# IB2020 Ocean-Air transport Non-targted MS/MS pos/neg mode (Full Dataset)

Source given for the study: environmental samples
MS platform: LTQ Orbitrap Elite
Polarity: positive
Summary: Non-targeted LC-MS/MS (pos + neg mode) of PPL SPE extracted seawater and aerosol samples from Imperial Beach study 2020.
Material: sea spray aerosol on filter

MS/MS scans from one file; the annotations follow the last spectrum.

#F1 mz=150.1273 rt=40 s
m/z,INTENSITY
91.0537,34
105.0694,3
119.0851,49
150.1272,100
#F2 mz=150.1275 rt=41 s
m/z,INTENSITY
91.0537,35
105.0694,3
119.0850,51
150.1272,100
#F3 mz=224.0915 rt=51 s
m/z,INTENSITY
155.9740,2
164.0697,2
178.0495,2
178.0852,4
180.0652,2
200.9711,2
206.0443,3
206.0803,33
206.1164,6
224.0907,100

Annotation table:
F1 (150.1273): The ion is C10H16N+.
Fragment ions: 91.0537 = C7H7+ (C3H9N lost) | 105.0694 = C8H9+ (C2H7N lost) | 119.0851 = C9H11+ (CH5N lost) | 150.1272 = C10H16N+ precursor
F2 (150.1275): The ion is C10H16N+.
Fragment ions: 91.0537 = C7H7+ (C3H9N lost) | 105.0694 = C8H9+ (C2H7N lost) | 119.0850 = C9H11+ (CH5N lost) | 150.1272 = C10H16N+ precursor
F3 (224.0915): Likely formula C11H13NO4 ([M+H]+, ion C11H14NO4+).
Fragment ions: 164.0697 = C9H10NO2+ (C2H4O2 lost) | 178.0495 = C9H8NO3+ (C2H6O lost) | 178.0852 = C10H12NO2+ (CH2O2 lost) | 180.0652 = C9H10NO3+ (C2H4O lost) | 206.0803 = C11H12NO3+ (H2O lost) | 224.0907 = C11H14NO4+ precursor
